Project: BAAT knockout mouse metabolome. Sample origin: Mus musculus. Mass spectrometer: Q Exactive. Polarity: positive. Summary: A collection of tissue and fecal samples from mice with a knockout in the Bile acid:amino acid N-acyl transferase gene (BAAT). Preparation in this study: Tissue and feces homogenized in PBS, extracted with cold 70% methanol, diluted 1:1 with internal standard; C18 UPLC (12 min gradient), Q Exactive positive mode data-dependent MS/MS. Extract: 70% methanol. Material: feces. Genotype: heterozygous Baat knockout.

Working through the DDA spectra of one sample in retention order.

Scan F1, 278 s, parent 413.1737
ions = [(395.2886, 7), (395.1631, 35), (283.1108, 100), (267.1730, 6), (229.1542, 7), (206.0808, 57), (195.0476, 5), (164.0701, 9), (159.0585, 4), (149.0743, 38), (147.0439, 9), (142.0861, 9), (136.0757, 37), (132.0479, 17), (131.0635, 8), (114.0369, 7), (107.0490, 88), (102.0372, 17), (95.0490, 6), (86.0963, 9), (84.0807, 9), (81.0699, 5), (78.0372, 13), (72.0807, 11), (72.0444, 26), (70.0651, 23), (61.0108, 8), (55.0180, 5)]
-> C19H29N2O6S+; most likely C19H28N2O6S as [M+H]+. No structure assigned. Estimated probability 0.99.
Peak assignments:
55.0180 = C3H3O+
61.0108 = C2H5S+
70.0651 = C4H8N+
72.0444 = C3H6NO+
72.0807 = C4H10N+
78.0372 = C2H8NS+
81.0699 = C6H9+
84.0807 = C5H10N+
86.0963 = C5H12N+
95.0490 = C6H7O+
102.0372 = C4H8NS+
107.0490 = C7H7O+
114.0369 = C5H8NS+
131.0635 = C5H11N2S+
132.0479 = C5H10NOS+
136.0757 = C8H10NO+
142.0861 = C7H12NO2+
147.0439 = C9H7O2+
149.0743 = C5H13N2OS+
159.0585 = C6H11N2OS+
164.0701 = C9H10NO2+
195.0476 = C10H11O2S+
206.0808 = C11H12NO3+
229.1542 = C11H21N2O3+
283.1108 = C13H19N2O3S+
395.1631 = C19H27N2O5S+ (H2O lost)
Candidates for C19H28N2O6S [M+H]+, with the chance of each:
0.18 CC(C)(CO)C(O)C(=O)NCCC(=O)NCCSC(=O)Cc1ccc(O)cc1 (in silico)
0.82 not listed

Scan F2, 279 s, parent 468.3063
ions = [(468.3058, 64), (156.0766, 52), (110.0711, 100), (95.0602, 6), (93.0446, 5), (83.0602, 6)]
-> Composition C24H42N3O6+; not identified further. Estimated probability 1.00.
Peak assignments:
83.0602 = C4H7N2+
93.0446 = C5H5N2+
95.0602 = C5H7N2+
110.0711 = C5H8N3+
156.0766 = C6H10N3O2+
468.3058 = C24H42N3O6+ precursor

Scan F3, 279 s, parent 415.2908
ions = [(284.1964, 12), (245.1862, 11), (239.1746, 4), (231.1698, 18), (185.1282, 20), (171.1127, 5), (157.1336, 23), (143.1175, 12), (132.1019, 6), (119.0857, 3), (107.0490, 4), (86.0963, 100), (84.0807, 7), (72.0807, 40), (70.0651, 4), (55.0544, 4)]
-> C20H39N4O5+; most likely C20H38N4O5 as [M+H]+. No structure assigned. Likely class: Polypeptides. Estimated probability 0.98.
Peak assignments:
55.0544 = C4H7+
70.0651 = C4H8N+
72.0807 = C4H10N+
84.0807 = C5H10N+
86.0963 = C5H12N+
132.1019 = C6H14NO2+
143.1175 = C7H15N2O+
157.1336 = C8H17N2O+
171.1127 = C8H15N2O2+
185.1282 = C9H17N2O2+
231.1698 = C11H23N2O3+
245.1862 = C12H25N2O3+
284.1964 = C14H26N3O3+
Candidates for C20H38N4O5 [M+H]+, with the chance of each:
0.07 CCC(C)C(NC(=O)C(NC(=O)C(NC(=O)C(C)N)C(C)CC)C(C)C)C(=O)O (in silico)
0.03 CCC(C)C(NC(=O)C(C)N)C(=O)NC(C(=O)NC(CC(C)C)C(=O)O)C(C)C (in silico)
0.90 not listed

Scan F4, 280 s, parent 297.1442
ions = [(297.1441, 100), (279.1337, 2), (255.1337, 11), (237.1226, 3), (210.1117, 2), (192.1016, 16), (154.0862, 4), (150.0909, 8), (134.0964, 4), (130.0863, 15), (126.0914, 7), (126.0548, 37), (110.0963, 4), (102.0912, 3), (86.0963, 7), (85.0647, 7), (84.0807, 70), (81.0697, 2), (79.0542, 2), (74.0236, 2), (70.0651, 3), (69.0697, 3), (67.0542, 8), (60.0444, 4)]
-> C14H21N2O5+; most likely C14H20N2O5 as [M+H]+. No structure assigned. Likely class: Carboxylic acids and derivatives. Estimated probability 0.94.
Peak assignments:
60.0444 = C2H6NO+
67.0542 = C5H7+
69.0697 = C5H9+
70.0651 = C4H8N+
84.0807 = C5H10N+
85.0647 = C5H9O+
86.0963 = C5H12N+
102.0912 = C5H12NO+
110.0963 = C7H12N+
126.0548 = C6H8NO2+
126.0914 = C7H12NO+
130.0863 = C6H12NO2+
134.0964 = C9H12N+
150.0909 = C9H12NO+
154.0862 = C8H12NO2+
192.1016 = C11H14NO2+
237.1226 = C12H17N2O3+ (C2H4O2 lost)
255.1337 = C12H19N2O4+ (C2H2O lost)
297.1441 = C14H21N2O5+ precursor
Candidates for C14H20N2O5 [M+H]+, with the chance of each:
0.10 CC(=O)NC(CCCCn1cc(O)c(=O)cc1C)C(=O)O (in silico)
0.07 CC(=O)NC(CCCCn1ccc(=O)c(O)c1C)C(=O)O (in silico)
0.83 not listed

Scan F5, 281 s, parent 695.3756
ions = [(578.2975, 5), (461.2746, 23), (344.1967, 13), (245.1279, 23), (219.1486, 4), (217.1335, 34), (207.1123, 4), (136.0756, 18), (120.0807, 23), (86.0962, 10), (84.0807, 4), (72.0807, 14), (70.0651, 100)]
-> C36H51N6O8+; most likely C36H50N6O8 as [M+H]+. No structure assigned. Likely class: Polypeptides. Estimated probability 0.99.
Peak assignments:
70.0651 = C4H8N+
72.0807 = C4H10N+
86.0962 = C5H12N+
120.0807 = C8H10N+
136.0756 = C8H10NO+
217.1335 = C13H17N2O+
219.1486 = C13H19N2O+
245.1279 = C14H17N2O2+
344.1967 = C19H26N3O3+
461.2746 = C24H37N4O5+
578.2975 = C31H40N5O6+
Candidates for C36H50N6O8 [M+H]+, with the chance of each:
0.23 CC(NC(=O)C(N)Cc1ccc(O)cc1)C(=O)N1CCCC1C(=O)NC(Cc1ccccc1)C(=O)NC(C(=O)NC(C(=O)O)C(C)C)C(C)C (in silico)
0.77 not listed

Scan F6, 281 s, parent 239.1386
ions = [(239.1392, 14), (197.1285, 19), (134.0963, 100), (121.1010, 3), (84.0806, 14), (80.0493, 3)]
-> Composition C12H19N2O3+; not identified further. Estimated probability 0.99.
Peak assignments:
84.0806 = C5H10N+
134.0963 = C9H12N+
197.1285 = C10H17N2O2+ (C2H2O lost)
239.1392 = C12H19N2O3+ precursor

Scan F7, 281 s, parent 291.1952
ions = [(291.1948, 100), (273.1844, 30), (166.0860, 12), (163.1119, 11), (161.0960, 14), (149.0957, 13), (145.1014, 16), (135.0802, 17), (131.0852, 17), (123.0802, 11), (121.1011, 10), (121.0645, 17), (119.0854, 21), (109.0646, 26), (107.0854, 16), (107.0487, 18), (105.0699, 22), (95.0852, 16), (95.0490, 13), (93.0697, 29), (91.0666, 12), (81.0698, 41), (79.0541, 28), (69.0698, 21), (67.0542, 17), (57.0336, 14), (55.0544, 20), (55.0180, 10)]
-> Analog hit: FA 18:3;O2 | [M+H-H2O]+ | delta -2.0157 | -H2. Ion formula C18H27O3+. The scaffold is a hypothesis.
Peak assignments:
55.0180 = C3H3O+
55.0544 = C4H7+
57.0336 = C3H5O+
67.0542 = C5H7+
69.0698 = C5H9+
79.0541 = C6H7+
81.0698 = C6H9+
93.0697 = C7H9+
95.0490 = C6H7O+
95.0852 = C7H11+
105.0699 = C8H9+
107.0487 = C7H7O+
107.0854 = C8H11+
109.0646 = C7H9O+
119.0854 = C9H11+
121.0645 = C8H9O+
121.1011 = C9H13+
123.0802 = C8H11O+
131.0852 = C10H11+
135.0802 = C9H11O+
145.1014 = C11H13+
149.0957 = C10H13O+
161.0960 = C11H13O+
163.1119 = C11H15O+
273.1844 = C18H25O2+ (H2O lost)
291.1948 = C18H27O3+ precursor

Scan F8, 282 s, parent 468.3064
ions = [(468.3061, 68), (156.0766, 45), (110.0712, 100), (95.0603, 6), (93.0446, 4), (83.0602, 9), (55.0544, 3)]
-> Composition C24H42N3O6+; not identified further. Estimated probability 1.00.
Peak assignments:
83.0602 = C4H7N2+
93.0446 = C5H5N2+
95.0603 = C5H7N2+
110.0712 = C5H8N3+
156.0766 = C6H10N3O2+
468.3061 = C24H42N3O6+ precursor

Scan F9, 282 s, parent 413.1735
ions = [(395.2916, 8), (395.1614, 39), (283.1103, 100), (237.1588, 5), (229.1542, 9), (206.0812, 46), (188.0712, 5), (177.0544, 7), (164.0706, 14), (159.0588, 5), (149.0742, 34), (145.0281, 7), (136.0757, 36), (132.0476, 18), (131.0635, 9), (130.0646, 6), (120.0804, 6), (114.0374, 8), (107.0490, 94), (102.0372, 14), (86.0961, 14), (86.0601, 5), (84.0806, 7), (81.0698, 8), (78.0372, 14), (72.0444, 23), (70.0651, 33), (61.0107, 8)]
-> C19H29N2O6S+; most likely C19H28N2O6S as [M+H]+. No structure assigned. Likely class: Carboxylic acids and derivatives. Estimated probability 0.98.
Peak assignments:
61.0107 = C2H5S+
70.0651 = C4H8N+
72.0444 = C3H6NO+
78.0372 = C2H8NS+
81.0698 = C6H9+
84.0806 = C5H10N+
86.0601 = C4H8NO+
86.0961 = C5H12N+
102.0372 = C4H8NS+
107.0490 = C7H7O+
114.0374 = C5H8NS+
120.0804 = C8H10N+
130.0646 = C9H8N+
131.0635 = C5H11N2S+
132.0476 = C5H10NOS+
136.0757 = C8H10NO+
145.0281 = C9H5O2+
149.0742 = C5H13N2OS+
159.0588 = C6H11N2OS+
164.0706 = C9H10NO2+
177.0544 = C10H9O3+
188.0712 = C11H10NO2+
206.0812 = C11H12NO3+
229.1542 = C11H21N2O3+
237.1588 = C13H21N2O2+
283.1103 = C13H19N2O3S+
395.1614 = C19H27N2O5S+ (H2O lost)
Candidates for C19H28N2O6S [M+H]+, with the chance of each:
0.18 CC(C)(CO)C(O)C(=O)NCCC(=O)NCCSC(=O)Cc1ccc(O)cc1 (in silico)
0.82 not listed

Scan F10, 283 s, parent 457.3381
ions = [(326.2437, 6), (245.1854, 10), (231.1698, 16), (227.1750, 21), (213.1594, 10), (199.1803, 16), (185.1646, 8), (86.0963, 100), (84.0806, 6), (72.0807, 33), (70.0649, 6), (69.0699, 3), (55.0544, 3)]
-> C23H45N4O5+; most likely C23H44N4O5 as [M+H]+. No structure assigned. Estimated probability 0.99.
Peak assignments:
70.0649 = C4H8N+
72.0807 = C4H10N+
84.0806 = C5H10N+
86.0963 = C5H12N+
185.1646 = C10H21N2O+
199.1803 = C11H23N2O+
213.1594 = C11H21N2O2+
227.1750 = C12H23N2O2+
231.1698 = C11H23N2O3+
245.1854 = C12H25N2O3+
326.2437 = C17H32N3O3+

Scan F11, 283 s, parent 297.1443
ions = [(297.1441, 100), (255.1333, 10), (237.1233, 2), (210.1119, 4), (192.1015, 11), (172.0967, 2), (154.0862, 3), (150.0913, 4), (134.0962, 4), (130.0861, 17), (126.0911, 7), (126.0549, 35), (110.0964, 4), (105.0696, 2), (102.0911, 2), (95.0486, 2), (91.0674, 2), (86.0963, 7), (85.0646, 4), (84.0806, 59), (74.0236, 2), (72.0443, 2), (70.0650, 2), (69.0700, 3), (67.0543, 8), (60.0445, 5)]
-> C14H21N2O5+; most likely C14H20N2O5 as [M+H]+. No structure assigned. Estimated probability 0.95.
Peak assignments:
60.0445 = C2H6NO+
67.0543 = C5H7+
69.0700 = C5H9+
84.0806 = C5H10N+
85.0646 = C5H9O+
86.0963 = C5H12N+
110.0964 = C7H12N+
126.0549 = C6H8NO2+
126.0911 = C7H12NO+
130.0861 = C6H12NO2+
134.0962 = C9H12N+
150.0913 = C9H12NO+
154.0862 = C8H12NO2+
192.1015 = C11H14NO2+
210.1119 = C11H16NO3+ (C3H5NO2 lost)
255.1333 = C12H19N2O4+ (C2H2O lost)
297.1441 = C14H21N2O5+ precursor
Candidates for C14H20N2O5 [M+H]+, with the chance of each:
0.10 CC(=O)NC(CCCCn1cc(O)c(=O)cc1C)C(=O)O (in silico)
0.07 CC(=O)NC(CCCCn1ccc(=O)c(O)c1C)C(=O)O (in silico)
0.83 not listed

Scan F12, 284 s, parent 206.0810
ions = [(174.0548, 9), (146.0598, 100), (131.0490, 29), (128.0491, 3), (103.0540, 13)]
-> Composition C11H12NO3+; not identified further. Estimated probability 1.00.
Peak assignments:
103.0540 = C8H7+
131.0490 = C9H7O+ (C2H5NO2 lost)
146.0598 = C9H8NO+ (C2H4O2 lost)
174.0548 = C10H8NO2+ (CH4O lost)

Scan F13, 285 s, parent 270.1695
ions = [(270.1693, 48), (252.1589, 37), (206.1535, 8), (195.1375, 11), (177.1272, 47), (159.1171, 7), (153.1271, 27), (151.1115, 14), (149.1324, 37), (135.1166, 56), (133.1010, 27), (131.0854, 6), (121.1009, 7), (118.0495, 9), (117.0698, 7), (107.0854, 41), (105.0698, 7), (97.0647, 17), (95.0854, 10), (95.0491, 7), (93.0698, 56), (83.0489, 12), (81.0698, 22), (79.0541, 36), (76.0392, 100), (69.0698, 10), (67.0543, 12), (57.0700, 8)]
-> C14H24NO4+; most likely C14H23NO4 as [M+H]+. No structure assigned. Estimated probability 0.71.
Peak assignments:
57.0700 = C4H9+
67.0543 = C5H7+
69.0698 = C5H9+
76.0392 = C2H6NO2+
79.0541 = C6H7+
81.0698 = C6H9+
83.0489 = C5H7O+
93.0698 = C7H9+
95.0491 = C6H7O+
95.0854 = C7H11+
97.0647 = C6H9O+
105.0698 = C8H9+
107.0854 = C8H11+
117.0698 = C9H9+
118.0495 = C4H8NO3+
121.1009 = C9H13+
131.0854 = C10H11+
133.1010 = C10H13+
135.1166 = C10H15+
149.1324 = C11H17+
151.1115 = C10H15O+
153.1271 = C10H17O+
159.1171 = C12H15+
177.1272 = C12H17O+ (C2H7NO3 lost)
195.1375 = C12H19O2+ (C2H5NO2 lost)
206.1535 = C13H20NO+ (CH2O2 + H2O lost)
252.1589 = C14H22NO3+ (H2O lost)
270.1693 = C14H24NO4+ precursor
Candidates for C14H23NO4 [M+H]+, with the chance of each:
0.12 CCCCCC1C(=O)CCC1CC(=O)NCC(=O)O (in silico)
0.88 not listed

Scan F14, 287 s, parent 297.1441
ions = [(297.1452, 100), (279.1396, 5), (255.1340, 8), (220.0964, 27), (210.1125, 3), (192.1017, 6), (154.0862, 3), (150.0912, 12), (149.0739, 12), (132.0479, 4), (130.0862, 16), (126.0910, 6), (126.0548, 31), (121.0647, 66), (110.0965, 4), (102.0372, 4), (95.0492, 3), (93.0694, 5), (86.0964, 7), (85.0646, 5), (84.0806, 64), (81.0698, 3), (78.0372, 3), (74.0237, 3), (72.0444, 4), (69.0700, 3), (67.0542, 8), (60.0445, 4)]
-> C14H21N2O5+; most likely C14H20N2O5 as [M+H]+. No structure assigned. Estimated probability 0.96.
Peak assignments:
60.0445 = C2H6NO+
67.0542 = C5H7+
69.0700 = C5H9+
72.0444 = C3H6NO+
74.0237 = C2H4NO2+
81.0698 = C6H9+
84.0806 = C5H10N+
85.0646 = C5H9O+
86.0964 = C5H12N+
93.0694 = C7H9+
95.0492 = C6H7O+
110.0965 = C7H12N+
121.0647 = C8H9O+
126.0548 = C6H8NO2+
126.0910 = C7H12NO+
130.0862 = C6H12NO2+
150.0912 = C9H12NO+
154.0862 = C8H12NO2+
192.1017 = C11H14NO2+
210.1125 = C11H16NO3+ (C3H5NO2 lost)
220.0964 = C12H14NO3+ (C2H7NO2 lost)
255.1340 = C12H19N2O4+ (C2H2O lost)
297.1452 = C14H21N2O5+ precursor
Candidates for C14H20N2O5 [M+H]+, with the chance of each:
0.07 CC(=O)NC(CCCCn1ccc(=O)c(O)c1C)C(=O)O (in silico)
0.06 CC(=O)NC(CCCCn1cc(O)c(=O)cc1C)C(=O)O (in silico)
0.87 not listed

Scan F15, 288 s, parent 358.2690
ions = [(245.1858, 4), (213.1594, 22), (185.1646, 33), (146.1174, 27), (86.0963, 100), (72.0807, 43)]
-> C18H36N3O4+; most likely C18H35N3O4 as [M+H]+. No structure assigned. Estimated probability 0.99.
Peak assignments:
72.0807 = C4H10N+
86.0963 = C5H12N+
146.1174 = C7H16NO2+
185.1646 = C10H21N2O+
213.1594 = C11H21N2O2+

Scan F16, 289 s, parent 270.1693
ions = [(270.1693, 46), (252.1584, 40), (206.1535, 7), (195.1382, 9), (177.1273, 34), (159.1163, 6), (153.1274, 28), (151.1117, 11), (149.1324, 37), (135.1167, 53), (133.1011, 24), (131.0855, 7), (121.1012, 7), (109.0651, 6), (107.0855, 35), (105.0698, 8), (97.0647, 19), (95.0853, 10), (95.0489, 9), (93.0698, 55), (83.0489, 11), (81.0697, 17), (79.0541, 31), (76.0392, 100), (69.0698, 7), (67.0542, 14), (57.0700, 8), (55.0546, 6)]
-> C14H24NO4+; most likely C14H23NO4 as [M+H]+. No structure assigned. Estimated probability 0.71.
Peak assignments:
55.0546 = C4H7+
57.0700 = C4H9+
67.0542 = C5H7+
69.0698 = C5H9+
76.0392 = C2H6NO2+
79.0541 = C6H7+
81.0697 = C6H9+
83.0489 = C5H7O+
93.0698 = C7H9+
95.0489 = C6H7O+
95.0853 = C7H11+
97.0647 = C6H9O+
105.0698 = C8H9+
107.0855 = C8H11+
109.0651 = C7H9O+
121.1012 = C9H13+
131.0855 = C10H11+
133.1011 = C10H13+
135.1167 = C10H15+
149.1324 = C11H17+
151.1117 = C10H15O+
153.1274 = C10H17O+
159.1163 = C12H15+
177.1273 = C12H17O+ (C2H7NO3 lost)
195.1382 = C12H19O2+ (C2H5NO2 lost)
206.1535 = C13H20NO+ (CH2O2 + H2O lost)
252.1584 = C14H22NO3+ (H2O lost)
270.1693 = C14H24NO4+ precursor
Candidates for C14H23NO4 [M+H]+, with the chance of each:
0.12 CCCCCC1C(=O)CCC1CC(=O)NCC(=O)O (in silico)
0.88 not listed

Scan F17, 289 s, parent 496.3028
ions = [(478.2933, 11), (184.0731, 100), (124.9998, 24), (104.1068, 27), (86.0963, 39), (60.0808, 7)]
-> [M+H]+ of PC 15:0, C23H46NO8P. Estimated probability 0.95.
Peak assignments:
60.0808 = C3H10N+
86.0963 = C5H12N+
104.1068 = C5H14NO+
124.9998 = C2H6O4P+
184.0731 = C5H15NO4P+
478.2933 = C23H45NO7P+ (H2O lost)

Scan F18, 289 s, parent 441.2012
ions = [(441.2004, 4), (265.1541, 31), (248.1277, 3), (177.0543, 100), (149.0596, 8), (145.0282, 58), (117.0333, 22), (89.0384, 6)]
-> Level 3: C24H28N2O6 | [M+H]+ | Diferuloyl putrescine or isomer | COc1cc(C=CC(=O)NCCCCNC(=O)C=Cc2ccc(O)c(OC)c2)ccc1O.
Peak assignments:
117.0333 = C8H5O+
145.0282 = C9H5O2+
149.0596 = C9H9O2+
177.0543 = C10H9O3+
248.1277 = C14H18NO3+
265.1541 = C14H21N2O3+
441.2004 = C24H29N2O6+ precursor

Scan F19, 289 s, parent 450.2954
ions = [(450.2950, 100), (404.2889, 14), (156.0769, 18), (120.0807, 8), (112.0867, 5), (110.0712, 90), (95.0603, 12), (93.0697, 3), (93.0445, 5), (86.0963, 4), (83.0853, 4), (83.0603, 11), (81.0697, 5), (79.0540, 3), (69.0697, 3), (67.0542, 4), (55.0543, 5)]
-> C24H40N3O5+; most likely C24H39N3O5 as [M+H]+. No structure assigned. Likely class: Carboxylic acids and derivatives. Estimated probability 0.78.
Peak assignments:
55.0543 = C4H7+
67.0542 = C5H7+
81.0697 = C6H9+
83.0603 = C4H7N2+
83.0853 = C6H11+
86.0963 = C5H12N+
93.0445 = C5H5N2+
95.0603 = C5H7N2+
110.0712 = C5H8N3+
112.0867 = C5H10N3+
120.0807 = C8H10N+
156.0769 = C6H10N3O2+
404.2889 = C23H38N3O3+ (CH2O2 lost)
450.2950 = C24H40N3O5+ precursor

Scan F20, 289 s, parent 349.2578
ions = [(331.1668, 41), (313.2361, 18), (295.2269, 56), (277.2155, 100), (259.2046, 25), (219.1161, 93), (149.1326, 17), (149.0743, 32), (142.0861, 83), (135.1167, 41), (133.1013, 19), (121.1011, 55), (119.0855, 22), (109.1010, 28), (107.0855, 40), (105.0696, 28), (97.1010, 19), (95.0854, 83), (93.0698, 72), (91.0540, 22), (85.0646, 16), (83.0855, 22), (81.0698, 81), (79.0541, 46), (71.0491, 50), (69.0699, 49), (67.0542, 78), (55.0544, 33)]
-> C18H37O6+; most likely C18H36O6 as [M+H]+. No structure assigned. Estimated probability 0.97.
Peak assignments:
55.0544 = C4H7+
67.0542 = C5H7+
69.0699 = C5H9+
71.0491 = C4H7O+
79.0541 = C6H7+
81.0698 = C6H9+
83.0855 = C6H11+
85.0646 = C5H9O+
91.0540 = C7H7+
93.0698 = C7H9+
95.0854 = C7H11+
97.1010 = C7H13+
105.0696 = C8H9+
107.0855 = C8H11+
109.1010 = C8H13+
119.0855 = C9H11+
121.1011 = C9H13+
133.1013 = C10H13+
135.1167 = C10H15+
149.1326 = C11H17+
259.2046 = C18H27O+ (H10O5 lost)
277.2155 = C18H29O2+ (H8O4 lost)
295.2269 = C18H31O3+ (3 H2O lost)
313.2361 = C18H33O4+ (2 H2O lost)
Candidates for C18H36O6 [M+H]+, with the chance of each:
0.19 9,10,12,13-Tetrahydroxyoctadecanoic acid, CCCCCC(O)C(O)CC(O)C(O)CCCCCCCC(=O)O
0.05 O=C(O)CCCCCCCC(O)CCC(O)C(O)CCCCCO (in silico)
0.76 not listed
